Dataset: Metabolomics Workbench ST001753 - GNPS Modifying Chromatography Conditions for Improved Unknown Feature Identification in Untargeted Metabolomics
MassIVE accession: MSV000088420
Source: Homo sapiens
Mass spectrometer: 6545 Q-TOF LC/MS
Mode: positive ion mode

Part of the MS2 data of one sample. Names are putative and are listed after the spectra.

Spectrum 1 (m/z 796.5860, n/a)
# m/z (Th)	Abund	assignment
796.5835	0.896	C45H83NO8P+ (precursor)
184.0728	1.000	C5H15NO4P+
Spectrum 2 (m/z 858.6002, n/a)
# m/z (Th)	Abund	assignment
858.5971	0.992	C50H85NO8P+ (precursor)
184.0732	1.000	C5H15NO4P+
86.0980	0.069
Spectrum 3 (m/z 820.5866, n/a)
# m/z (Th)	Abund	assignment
820.5842	0.982	C47H83NO8P+ (precursor)
184.0726	1.000	C5H15NO4P+
Spectrum 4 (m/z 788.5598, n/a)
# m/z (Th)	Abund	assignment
788.5562	1.000	C44H80NNaO7P+ (precursor)
730.4901	0.037	C41H72NaO7P+•
729.4829	0.245	C41H71NaO7P+ (C3H9N lost)
605.4853	0.035
583.5023	0.017	C37H68NaO3+
280.2686	0.015
201.1639	0.013	C15H21+
187.0764	0.010
186.0774	0.029
185.0781	0.015
184.0727	0.072
146.9810	0.043	C2H5NaO4P+
119.0838	0.010
86.0964	0.055	C5H12N+
Spectrum 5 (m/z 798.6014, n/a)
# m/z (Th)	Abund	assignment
766.5742	0.235	C44H81NO7P+ (CH4O lost)
545.3436	0.091
544.3381	0.901	C28H51NO7P+
185.0754	0.102
184.0725	1.000	C5H15NO4P+
Spectrum 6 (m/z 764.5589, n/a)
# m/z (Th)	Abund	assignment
764.5563	1.000	C42H80NNaO7P+ (precursor)
706.4897	0.018
705.4830	0.213	C39H71NaO7P+ (C3H9N lost)
581.4906	0.029
559.5029	0.011	C35H68NaO3+
279.2634	0.009
146.9807	0.041	C2H5NaO4P+
95.0836	0.009
86.0960	0.042	C5H12N+
Spectrum 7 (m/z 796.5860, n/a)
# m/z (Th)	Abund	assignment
796.5856	0.986	C45H83NO8P+ (precursor)
184.0731	1.000	C5H15NO4P+
Spectrum 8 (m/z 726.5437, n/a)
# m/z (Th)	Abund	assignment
726.5355	0.140	C41H77NO7P+ (precursor)
585.5211	0.162	C39H69O3+ (C2H8NO4P lost)
460.2781	0.043
390.2765	0.375	C20H41NO4P+
339.2901	0.053
337.2734	1.000	C21H37O3+
305.2811	0.060
44.0497	0.051	C2H6N+
Spectrum 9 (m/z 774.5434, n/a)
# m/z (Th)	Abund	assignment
774.5389	0.213	C45H77NO7P+ (precursor)
633.5243	0.137	C43H69O3+ (C2H8NO4P lost)
464.3116	0.040	C23H47NO6P+
390.2763	0.314	C20H41NO4P+
385.2722	1.000	C25H37O3+
185.0728	0.054
184.0722	0.076	C5H15NO4P+
95.0856	0.081	C7H11+
81.0328	0.051	C5H5O+
44.0501	0.091	C2H6N+
Spectrum 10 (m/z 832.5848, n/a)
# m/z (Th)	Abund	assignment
832.5812	1.000	C46H84NNaO8P+ (precursor)
774.5068	0.015
773.5052	0.114	C43H75NaO8P+ (C3H9N lost)
650.5182	0.008
649.5154	0.061
627.5298	0.006	C39H72NaO4+
184.0742	0.013
146.9816	0.043	C2H5NaO4P+
86.0965	0.037	C5H12N+
69.0697	0.005	C5H9+
55.0549	0.008	C4H7+
Spectrum 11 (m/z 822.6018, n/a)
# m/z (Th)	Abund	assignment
822.5992	0.945	C47H85NO8P+ (precursor)
184.0727	1.000	C5H15NO4P+
Spectrum 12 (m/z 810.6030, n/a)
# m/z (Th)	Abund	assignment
810.6014	1.000	C46H85NO8P+ (precursor)
184.0732	0.911	C5H15NO4P+
Spectrum 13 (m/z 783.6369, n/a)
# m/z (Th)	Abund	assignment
783.6356	0.328	C45H88N2O6P+ (precursor)
184.0728	1.000	C5H15NO4P+
Spectrum 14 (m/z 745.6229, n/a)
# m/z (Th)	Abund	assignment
745.6202	0.248	C42H86N2O6P+ (precursor)
604.5366	0.140
184.0725	1.000	C5H15NO4P+
Spectrum 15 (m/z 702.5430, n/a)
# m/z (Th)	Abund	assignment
702.5464	0.059	C39H77NO7P+ (precursor)
562.5157	0.047	C36H68NO3+ (C3H9O4P lost)
561.5231	0.177	C37H69O3+ (C2H8NO4P lost)
390.2773	0.050	C20H41NO4P+
364.2598	0.433	C18H39NO4P+
339.2898	1.000	C21H39O3+
313.2729	0.115	C19H37O3+
184.0719	0.049	C5H15NO4P+
155.0106	0.049	C3H8O5P+
95.0856	0.059	C7H11+
57.0704	0.047	C4H9+
44.0493	0.070	C2H6N+
Spectrum 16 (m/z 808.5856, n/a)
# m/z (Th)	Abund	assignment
808.5844	1.000	C44H84NNaO8P+ (precursor)
750.5103	0.012
749.5099	0.112	C41H75NaO8P+ (C3H9N lost)
625.5162	0.048
603.5334	0.012
184.0726	0.058
146.9812	0.040	C2H5NaO4P+
86.0965	0.035	C5H12N+
Spectrum 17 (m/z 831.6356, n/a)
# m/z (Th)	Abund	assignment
831.6332	1.000	C47H89N2NaO6P+ (precursor)
808.5753	0.008
773.5673	0.030
773.5098	0.121
773.4391	0.010
772.5611	0.171	C44H80NNaO6P+ (C3H9N lost)
649.5182	0.061
648.5678	0.085
648.4942	0.009
507.3623	0.007
506.3491	0.009
503.3285	0.010
502.3322	0.009
186.0730	0.009
185.0740	0.007
184.0719	0.023
175.1430	0.010	C8H19N2O2+
146.9802	0.026	C4N2NaO3+
86.0965	0.057	C5H12N+
Spectrum 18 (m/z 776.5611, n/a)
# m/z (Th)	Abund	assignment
776.5579	0.215	C45H79NO7P+ (precursor)
635.5392	0.130	C43H71O3+ (C2H8NO4P lost)
508.2819	0.048	C27H43NO6P+
392.2915	0.502	C20H43NO4P+
386.2760	0.077
385.2726	1.000	C25H37O3+
44.0497	0.076

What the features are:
1 (796.5860): Likely formula C45H82NO8P ([M+H]+, ion C45H83NO8P+). Estimated probability 0.99.
2 (858.6002): Likely formula C50H84NO8P ([M+H]+, ion C50H85NO8P+). Likely class: Glycerophospholipids.
3 (820.5866): Composition C47H83NO8P+; not identified further.
4 (788.5598): Likely formula C44H80NO7P ([M+Na]+, ion C44H80NNaO7P+). Estimated probability 0.90.
5 (798.6014): Composition C45H85NO8P+; not identified further. Estimated probability 0.99.
6 (764.5589): Likely formula C42H80NO7P ([M+Na]+, ion C42H80NNaO7P+). Estimated probability 0.93.
7 (796.5860): Likely formula C45H82NO8P ([M+H]+, ion C45H83NO8P+).
8 (726.5437): [M+H]+ of PE O-36:4, C41H76NO7P.
9 (774.5434): Composition C45H77NO7P+; not identified further. Estimated probability 1.00.
10 (832.5848): Likely formula C46H84NO8P ([M+Na]+, ion C46H84NNaO8P+).
11 (822.6018): Composition C47H85NO8P+; not identified further. Estimated probability 0.99.
12 (810.6030): Likely formula C46H84NO8P ([M+H]+, ion C46H85NO8P+). Estimated probability 0.95.
13 (783.6369): Fragments are those of a sphingomyelin. Mass fits SM 40:3;O2, C45H87N2O6P, as [M+H]+. Only the total of carbons and double bonds is known.
14 (745.6229): Lipid: SM 37:1;O2 (C42H85N2O6P, [M+H]+). Sum composition; the individual chains are not resolved.
15 (702.5430): Likely formula C39H76NO7P ([M+H]+, ion C39H77NO7P+).
16 (808.5856): C44H84NO8P, [M+Na]+: PC 36:2 or an isomer (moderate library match). Sum composition; the individual chains are not resolved.
17 (831.6356): [M+Na]+ of SM 42:4;O2, C47H89N2O6P. Estimated probability 0.91.
18 (776.5611): Tentative: PE O-40:7 (C45H78NO7P, [M+H]+).
